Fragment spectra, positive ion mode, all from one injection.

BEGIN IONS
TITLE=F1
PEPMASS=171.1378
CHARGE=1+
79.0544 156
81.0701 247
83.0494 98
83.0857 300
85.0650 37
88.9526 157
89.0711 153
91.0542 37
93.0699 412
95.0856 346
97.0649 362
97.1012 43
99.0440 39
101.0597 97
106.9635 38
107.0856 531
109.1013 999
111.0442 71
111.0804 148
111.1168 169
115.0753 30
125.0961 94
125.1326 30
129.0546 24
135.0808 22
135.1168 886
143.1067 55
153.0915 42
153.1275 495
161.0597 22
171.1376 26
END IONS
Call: Ion C10H19O2+, likely [M+H]+ of C10H18O2; structure open. Class: Lactones. tR 8.6 min.
Fragment ions: 79.0544 C6H7+ (C4H12O2 lost); 81.0701 C6H9+ (C4H10O2 lost); 83.0494 C5H7O+ (C5H12O lost); 83.0857 C6H11+ (C4H8O2 lost); 93.0699 C7H9+ (C3H10O2 lost); 95.0856 C7H11+ (C3H8O2 lost); 97.0649 C6H9O+ (C4H10O lost); 97.1012 C7H13+ (C3H6O2 lost); 101.0597 C5H9O2+ (C5H10 lost); 107.0856 C8H11+ (C2H8O2 lost); 109.1013 C8H13+ (C2H6O2 lost); 111.0804 C7H11O+ (C3H8O lost); 111.1168 C8H15+ (C2H4O2 lost); 125.0961 C8H13O+ (C2H6O lost); 135.1168 C10H15+ (2 H2O lost); 143.1067 C8H15O2+ (C2H4 lost); 153.1275 C10H17O+ (H2O lost); 171.1376 C10H19O2+ precursor

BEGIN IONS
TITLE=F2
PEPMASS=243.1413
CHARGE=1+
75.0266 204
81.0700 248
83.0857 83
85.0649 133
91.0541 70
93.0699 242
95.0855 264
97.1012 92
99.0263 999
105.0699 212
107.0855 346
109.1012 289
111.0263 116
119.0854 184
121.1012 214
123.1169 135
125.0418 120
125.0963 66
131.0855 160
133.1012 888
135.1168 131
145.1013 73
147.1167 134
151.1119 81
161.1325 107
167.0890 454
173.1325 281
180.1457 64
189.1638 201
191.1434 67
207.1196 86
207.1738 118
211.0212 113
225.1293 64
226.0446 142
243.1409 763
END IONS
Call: Ion formula C13H23O2S+; adduct and structure open. tR 8.6 min.
Fragment ions: 75.0266 C3H7S+; 81.0700 C6H9+; 83.0857 C6H11+; 85.0649 C5H9O+; 91.0541 C7H7+; 93.0699 C7H9+; 95.0855 C7H11+; 97.1012 C7H13+; 99.0263 C5H7S+; 105.0699 C8H9+; 107.0855 C8H11+; 109.1012 C8H13+; 111.0263 C6H7S+; 119.0854 C9H11+; 121.1012 C9H13+; 123.1169 C9H15+; 125.0418 C7H9S+; 125.0963 C8H13O+; 131.0855 C10H11+; 133.1012 C10H13+; 135.1168 C10H15+; 145.1013 C11H13+ (C2H10O2S lost); 147.1167 C11H15+ (C2H8O2S lost); 151.1119 C10H15O+ (C3H8OS lost); 161.1325 C12H17+ (CH6O2S lost); 167.0890 C10H15S+ (C3H8O2 lost); 173.1325 C13H17+ (H6O2S lost); 191.1434 C13H19O+ (H4OS lost); 207.1196 C13H19S+ (2 H2O lost); 243.1409 C13H23O2S+ precursor

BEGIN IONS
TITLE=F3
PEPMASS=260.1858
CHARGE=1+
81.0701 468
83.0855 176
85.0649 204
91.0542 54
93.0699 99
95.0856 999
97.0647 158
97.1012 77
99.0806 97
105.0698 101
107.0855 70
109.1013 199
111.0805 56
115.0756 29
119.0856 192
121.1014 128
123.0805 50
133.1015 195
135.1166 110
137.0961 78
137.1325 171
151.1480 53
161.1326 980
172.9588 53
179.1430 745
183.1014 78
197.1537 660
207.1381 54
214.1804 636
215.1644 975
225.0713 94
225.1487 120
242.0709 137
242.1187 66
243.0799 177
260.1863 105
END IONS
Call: Ion formula C13H26NO4+; adduct and structure open. tR 8.6 min.
Fragment ions: 81.0701 C6H9+; 83.0855 C6H11+; 85.0649 C5H9O+; 91.0542 C7H7+; 93.0699 C7H9+; 95.0856 C7H11+; 97.0647 C6H9O+; 97.1012 C7H13+; 99.0806 C6H11O+; 105.0698 C8H9+; 107.0855 C8H11+; 109.1013 C8H13+; 111.0805 C7H11O+; 119.0856 C9H11+; 121.1014 C9H13+; 123.0805 C8H11O+; 133.1015 C10H13+; 135.1166 C10H15+; 137.0961 C9H13O+; 137.1325 C10H17+; 151.1480 C11H19+; 161.1326 C12H17+ (CH9NO4 lost); 179.1430 C12H19O+ (CH7NO3 lost); 183.1014 C10H15O3+ (C3H11NO lost); 197.1537 C12H21O2+ (CH5NO2 lost); 207.1381 C13H19O2+ (2 H2O + NH3 lost); 214.1804 C12H24NO2+ (CH2O2 lost); 215.1644 C12H23O3+ (CH3NO lost); 225.1487 C13H21O3+ (H2O + NH3 lost); 260.1863 C13H26NO4+ precursor

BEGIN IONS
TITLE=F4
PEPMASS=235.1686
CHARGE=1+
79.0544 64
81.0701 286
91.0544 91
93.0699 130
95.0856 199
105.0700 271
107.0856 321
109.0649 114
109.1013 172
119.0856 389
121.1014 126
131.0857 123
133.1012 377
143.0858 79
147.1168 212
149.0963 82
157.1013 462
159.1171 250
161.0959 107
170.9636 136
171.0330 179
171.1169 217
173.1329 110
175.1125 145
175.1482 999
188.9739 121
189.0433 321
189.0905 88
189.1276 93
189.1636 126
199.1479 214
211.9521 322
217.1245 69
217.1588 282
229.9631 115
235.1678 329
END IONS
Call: Ion formula C15H23O2+; adduct and structure open. tR 8.6 min.
Fragment ions: 79.0544 C6H7+; 81.0701 C6H9+; 91.0544 C7H7+; 93.0699 C7H9+; 95.0856 C7H11+; 105.0700 C8H9+; 107.0856 C8H11+; 109.0649 C7H9O+; 109.1013 C8H13+; 119.0856 C9H11+; 121.1014 C9H13+; 131.0857 C10H11+; 133.1012 C10H13+; 147.1168 C11H15+ (C4H8O2 lost); 149.0963 C10H13O+ (C5H10O lost); 157.1013 C12H13+ (C3H10O2 lost); 159.1171 C12H15+ (C3H8O2 lost); 161.0959 C11H13O+ (C4H10O lost); 171.1169 C13H15+ (C2H8O2 lost); 173.1329 C13H17+ (C2H6O2 lost); 175.1125 C12H15O+ (C3H8O lost); 175.1482 C13H19+ (C2H4O2 lost); 189.1276 C13H17O+ (C2H6O lost); 189.1636 C14H21+ (CH2O2 lost); 199.1479 C15H19+ (2 H2O lost); 217.1588 C15H21O+ (H2O lost); 235.1678 C15H23O2+ precursor

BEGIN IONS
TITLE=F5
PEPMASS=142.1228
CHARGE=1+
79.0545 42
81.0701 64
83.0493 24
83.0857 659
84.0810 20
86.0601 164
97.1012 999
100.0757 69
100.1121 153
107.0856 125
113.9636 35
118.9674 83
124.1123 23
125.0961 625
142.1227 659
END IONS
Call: Ion formula C8H16NO+; adduct and structure open. tR 8.5 min.
Fragment ions: 79.0545 C6H7+ (C2H9NO lost); 81.0701 C6H9+ (C2H7NO lost); 83.0857 C6H11+ (C2H5NO lost); 86.0601 C4H8NO+ (C4H8 lost); 97.1012 C7H13+ (CH3NO lost); 100.0757 C5H10NO+ (C3H6 lost); 100.1121 C6H14N+ (C2H2O lost); 107.0856 C8H11+ (H2O + NH3 lost); 125.0961 C8H13O+ (NH3 lost); 142.1227 C8H16NO+ precursor

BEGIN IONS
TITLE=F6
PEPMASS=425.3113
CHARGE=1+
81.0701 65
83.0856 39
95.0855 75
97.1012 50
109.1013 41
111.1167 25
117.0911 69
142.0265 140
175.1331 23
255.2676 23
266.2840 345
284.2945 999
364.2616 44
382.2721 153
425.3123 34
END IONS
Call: Ion C20H46N2O5P+, likely [M+H]+ of C20H45N2O5P; structure open. Class: Organic phosphoric acids and derivatives. tR 8.7 min.
Fragment ions: 81.0701 C6H9+; 95.0855 C7H11+; 97.1012 C7H13+; 109.1013 C8H13+; 117.0911 C6H13O2+; 142.0265 C2H9NO4P+; 266.2840 C18H36N+; 284.2945 C18H38NO+; 364.2616 C18H39NO4P+ (C2H7NO lost); 382.2721 C18H41NO5P+ (C2H5N lost); 425.3123 C20H46N2O5P+ precursor
Chance of each structure for C20H45N2O5P [M+H]+: 0.19 CCCCCCCCCCCCCCCC(O)C(N)COP(=O)(O)OCCN (in silico); 0.81 other

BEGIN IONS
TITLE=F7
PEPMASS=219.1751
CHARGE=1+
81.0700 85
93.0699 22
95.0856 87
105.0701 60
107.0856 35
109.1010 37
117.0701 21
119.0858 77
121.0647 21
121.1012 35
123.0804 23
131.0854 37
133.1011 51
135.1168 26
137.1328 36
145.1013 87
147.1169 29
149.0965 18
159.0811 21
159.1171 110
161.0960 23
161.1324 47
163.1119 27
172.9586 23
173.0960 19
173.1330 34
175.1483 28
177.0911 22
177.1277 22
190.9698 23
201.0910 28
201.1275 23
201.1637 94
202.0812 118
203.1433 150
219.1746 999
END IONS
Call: Ion formula C15H23O+; adduct and structure open. tR 8.6 min.
Fragment ions: 81.0700 C6H9+; 93.0699 C7H9+; 95.0856 C7H11+; 105.0701 C8H9+; 107.0856 C8H11+; 109.1010 C8H13+; 117.0701 C9H9+; 119.0858 C9H11+; 121.0647 C8H9O+ (C7H14 lost); 121.1012 C9H13+ (C6H10O lost); 123.0804 C8H11O+ (C7H12 lost); 131.0854 C10H11+ (C5H12O lost); 133.1011 C10H13+ (C5H10O lost); 135.1168 C10H15+ (C5H8O lost); 137.1328 C10H17+ (C5H6O lost); 145.1013 C11H13+ (C4H10O lost); 147.1169 C11H15+ (C4H8O lost); 149.0965 C10H13O+ (C5H10 lost); 159.1171 C12H15+ (C3H8O lost); 161.0960 C11H13O+ (C4H10 lost); 161.1324 C12H17+ (C3H6O lost); 163.1119 C11H15O+ (C4H8 lost); 173.1330 C13H17+ (C2H6O lost); 175.1483 C13H19+ (C2H4O lost); 177.1277 C12H17O+ (C3H6 lost); 201.1637 C15H21+ (H2O lost); 203.1433 C14H19O+ (CH4 lost); 219.1746 C15H23O+ precursor

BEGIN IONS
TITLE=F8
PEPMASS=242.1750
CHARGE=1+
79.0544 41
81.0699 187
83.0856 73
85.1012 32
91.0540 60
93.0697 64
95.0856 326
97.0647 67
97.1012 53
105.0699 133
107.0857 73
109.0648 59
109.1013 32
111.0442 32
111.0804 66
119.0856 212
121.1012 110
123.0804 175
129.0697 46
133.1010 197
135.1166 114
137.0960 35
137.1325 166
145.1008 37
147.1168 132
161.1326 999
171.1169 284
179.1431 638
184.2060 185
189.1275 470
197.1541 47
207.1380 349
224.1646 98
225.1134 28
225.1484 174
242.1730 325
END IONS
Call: Ion formula C13H24NO3+; adduct and structure open. tR 8.6 min.
Fragment ions: 79.0544 C6H7+; 81.0699 C6H9+; 83.0856 C6H11+; 91.0540 C7H7+; 93.0697 C7H9+; 95.0856 C7H11+; 97.0647 C6H9O+; 97.1012 C7H13+; 105.0699 C8H9+; 107.0857 C8H11+; 109.0648 C7H9O+; 111.0804 C7H11O+; 119.0856 C9H11+; 121.1012 C9H13+; 123.0804 C8H11O+; 129.0697 C10H9+; 133.1010 C10H13+; 135.1166 C10H15+; 137.1325 C10H17+; 147.1168 C11H15+ (C2H9NO3 lost); 161.1326 C12H17+ (CH7NO3 lost); 171.1169 C13H15+ (H9NO3 lost); 179.1431 C12H19O+ (CH5NO2 lost); 189.1275 C13H17O+ (2 H2O + NH3 lost); 197.1541 C12H21O2+ (CH3NO lost); 207.1380 C13H19O2+ (H2O + NH3 lost); 224.1646 C13H22NO2+ (H2O lost); 225.1484 C13H21O3+ (NH3 lost); 242.1730 C13H24NO3+ precursor

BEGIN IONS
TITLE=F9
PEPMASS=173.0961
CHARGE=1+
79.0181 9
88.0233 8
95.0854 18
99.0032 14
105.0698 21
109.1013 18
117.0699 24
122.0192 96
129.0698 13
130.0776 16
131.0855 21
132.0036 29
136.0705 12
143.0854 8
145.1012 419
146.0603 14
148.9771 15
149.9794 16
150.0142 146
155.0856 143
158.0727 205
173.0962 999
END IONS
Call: Ion formula C12H13O+; adduct and structure open. tR 8.5 min.
Fragment ions: 105.0698 C8H9+ (C4H4O lost); 117.0699 C9H9+ (C3H4O lost); 131.0855 C10H11+ (C2H2O lost); 145.1012 C11H13+ (CO lost); 155.0856 C12H11+ (H2O lost); 158.0727 C11H10O+•; 173.0962 C12H13O+ precursor

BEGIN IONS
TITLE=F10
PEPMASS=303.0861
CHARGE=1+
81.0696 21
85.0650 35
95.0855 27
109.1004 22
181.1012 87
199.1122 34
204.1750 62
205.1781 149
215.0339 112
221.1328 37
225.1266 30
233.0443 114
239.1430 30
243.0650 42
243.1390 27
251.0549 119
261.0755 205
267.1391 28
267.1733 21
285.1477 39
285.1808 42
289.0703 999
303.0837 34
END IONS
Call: Ion formula C16H15O6+; adduct and structure open. tR 8.6 min.
Fragment ions: 181.1012 C14H13+; 215.0339 C12H7O4+ (C4H8O2 lost); 233.0443 C12H9O5+ (C4H6O lost); 243.0650 C14H11O4+ (C2H4O2 lost); 251.0549 C12H11O6+ (C4H4 lost); 261.0755 C14H13O5+ (C2H2O lost); 289.0703 C15H13O6+ (CH2 lost); 303.0837 C16H15O6+ precursor

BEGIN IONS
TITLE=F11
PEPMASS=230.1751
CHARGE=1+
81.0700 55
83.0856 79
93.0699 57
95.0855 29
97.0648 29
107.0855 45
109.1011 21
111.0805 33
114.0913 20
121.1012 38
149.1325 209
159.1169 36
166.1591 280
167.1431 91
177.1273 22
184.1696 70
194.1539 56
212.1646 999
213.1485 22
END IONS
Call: Ion C12H24NO3+, likely [M+H]+ of C12H23NO3; structure open. Class: Fatty Acyls. tR 8.7 min.
Fragment ions: 81.0700 C6H9+; 83.0856 C6H11+; 93.0699 C7H9+; 107.0855 C8H11+; 149.1325 C11H17+ (CH7NO3 lost); 166.1591 C11H20N+ (CH2O2 + H2O lost); 167.1431 C11H19O+ (CH5NO2 lost); 184.1696 C11H22NO+ (CH2O2 lost); 194.1539 C12H20NO+ (2 H2O lost); 212.1646 C12H22NO2+ (H2O lost)
Chance of each structure for C12H23NO3 [M+H]+: 0.21 12-amino-12-oxododecanoic acid, NC(=O)CCCCCCCCCCC(=O)O (in silico); 0.79 other

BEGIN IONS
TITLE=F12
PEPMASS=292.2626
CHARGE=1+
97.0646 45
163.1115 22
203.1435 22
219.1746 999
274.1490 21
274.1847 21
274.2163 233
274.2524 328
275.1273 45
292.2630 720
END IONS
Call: Tentative composition C19H34NO+. tR 8.4 min.
Fragment ions: 97.0646 C6H9O+; 219.1746 C15H23O+ (C4H11N lost); 274.2524 C19H32N+ (H2O lost); 292.2630 C19H34NO+ precursor

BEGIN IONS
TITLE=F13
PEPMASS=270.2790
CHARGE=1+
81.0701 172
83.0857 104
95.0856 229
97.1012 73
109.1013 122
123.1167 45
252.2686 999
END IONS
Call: Ion C17H36NO+, likely [M+H]+ of C17H35NO; structure open. tR 8.5 min.
Fragment ions: 81.0701 C6H9+; 83.0857 C6H11+; 95.0856 C7H11+; 97.1012 C7H13+; 109.1013 C8H13+; 123.1167 C9H15+; 252.2686 C17H34N+ (H2O lost)

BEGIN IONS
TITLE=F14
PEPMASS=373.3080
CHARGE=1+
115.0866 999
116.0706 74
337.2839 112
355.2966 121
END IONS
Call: Ion C20H41N2O4+, likely [M+H]+ of C20H40N2O4; structure open. tR 8.7 min.
Fragment ions: 115.0866 C5H11N2O+; 116.0706 C5H10NO2+; 337.2839 C20H37N2O2+ (2 H2O lost); 355.2966 C20H39N2O3+ (H2O lost)

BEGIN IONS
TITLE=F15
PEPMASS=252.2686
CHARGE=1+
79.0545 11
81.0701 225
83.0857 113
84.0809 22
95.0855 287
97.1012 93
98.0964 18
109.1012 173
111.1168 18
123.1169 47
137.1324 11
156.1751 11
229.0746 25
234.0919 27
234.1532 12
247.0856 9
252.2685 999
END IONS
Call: Ion formula C17H34N+; adduct and structure open. Co-elutes with F13, which gives this ion as a fragment: possibly formed in the source. tR 8.5 min.
Fragment ions: 81.0701 C6H9+; 83.0857 C6H11+; 84.0809 C5H10N+; 95.0855 C7H11+; 97.1012 C7H13+; 98.0964 C6H12N+; 109.1012 C8H13+; 111.1168 C8H15+; 123.1169 C9H15+; 252.2685 C17H34N+ precursor

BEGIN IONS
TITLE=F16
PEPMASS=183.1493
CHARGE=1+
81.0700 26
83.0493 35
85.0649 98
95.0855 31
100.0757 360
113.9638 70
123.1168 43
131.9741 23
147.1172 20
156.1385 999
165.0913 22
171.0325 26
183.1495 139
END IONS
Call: Ion C10H19N2O+, likely [M+H]+ of C10H18N2O; structure open. tR 8.6 min.
Fragment ions: 85.0649 C5H9O+ (C5H10N2 lost); 100.0757 C5H10NO+ (C5H9N lost); 123.1168 C9H15+ (CH4N2O lost); 156.1385 C9H18NO+ (HCN lost); 183.1495 C10H19N2O+ precursor

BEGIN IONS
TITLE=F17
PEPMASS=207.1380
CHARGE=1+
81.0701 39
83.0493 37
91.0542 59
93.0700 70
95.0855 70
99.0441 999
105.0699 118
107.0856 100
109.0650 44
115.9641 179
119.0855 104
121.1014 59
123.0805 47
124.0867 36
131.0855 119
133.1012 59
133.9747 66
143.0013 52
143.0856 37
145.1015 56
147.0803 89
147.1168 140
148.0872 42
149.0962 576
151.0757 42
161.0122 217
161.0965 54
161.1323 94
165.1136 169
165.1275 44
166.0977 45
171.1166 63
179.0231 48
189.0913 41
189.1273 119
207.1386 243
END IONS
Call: Ion formula C13H19O2+; adduct and structure open. tR 8.5 min.
Fragment ions: 91.0542 C7H7+; 93.0700 C7H9+; 95.0855 C7H11+; 99.0441 C5H7O2+; 105.0699 C8H9+; 107.0856 C8H11+; 109.0650 C7H9O+ (C6H10O lost); 119.0855 C9H11+ (C4H8O2 lost); 121.1014 C9H13+ (C4H6O2 lost); 123.0805 C8H11O+ (C5H8O lost); 131.0855 C10H11+ (C3H8O2 lost); 133.1012 C10H13+ (C3H6O2 lost); 145.1015 C11H13+ (C2H6O2 lost); 147.0803 C10H11O+ (C3H8O lost); 147.1168 C11H15+ (C2H4O2 lost); 149.0962 C10H13O+ (C3H6O lost); 151.0757 C9H11O2+ (C4H8 lost); 161.0965 C11H13O+ (C2H6O lost); 161.1323 C12H17+ (CH2O2 lost); 165.1275 C11H17O+ (C2H2O lost); 171.1166 C13H15+ (2 H2O lost); 189.1273 C13H17O+ (H2O lost); 207.1386 C13H19O2+ precursor

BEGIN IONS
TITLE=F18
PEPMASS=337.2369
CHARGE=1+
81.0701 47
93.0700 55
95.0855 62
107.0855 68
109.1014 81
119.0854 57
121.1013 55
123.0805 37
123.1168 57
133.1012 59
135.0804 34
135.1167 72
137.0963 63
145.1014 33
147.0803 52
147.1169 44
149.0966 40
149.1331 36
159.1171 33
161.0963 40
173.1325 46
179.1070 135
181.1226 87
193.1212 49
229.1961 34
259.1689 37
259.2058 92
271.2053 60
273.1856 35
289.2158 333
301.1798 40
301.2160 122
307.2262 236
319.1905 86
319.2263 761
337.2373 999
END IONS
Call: Ion formula C20H33O4+; adduct and structure open. tR 8.7 min.
Fragment ions: 81.0701 C6H9+; 93.0700 C7H9+; 95.0855 C7H11+; 107.0855 C8H11+; 109.1014 C8H13+; 119.0854 C9H11+; 121.1013 C9H13+; 123.0805 C8H11O+; 123.1168 C9H15+; 133.1012 C10H13+; 135.0804 C9H11O+; 135.1167 C10H15+; 137.0963 C9H13O+; 145.1014 C11H13+; 147.0803 C10H11O+; 147.1169 C11H15+; 149.0966 C10H13O+; 149.1331 C11H17+; 159.1171 C12H15+; 161.0963 C11H13O+; 173.1325 C13H17+; 179.1070 C11H15O2+; 181.1226 C11H17O2+; 229.1961 C17H25+; 259.1689 C17H23O2+ (C3H10O2 lost); 259.2058 C18H27O+ (C2H6O3 lost); 271.2053 C19H27O+ (CH6O3 lost); 273.1856 C18H25O2+ (C2H8O2 lost); 289.2158 C19H29O2+ (CH4O2 lost); 301.2160 C20H29O2+ (2 H2O lost); 307.2262 C19H31O3+ (CH2O lost); 319.2263 C20H31O3+ (H2O lost); 337.2373 C20H33O4+ precursor
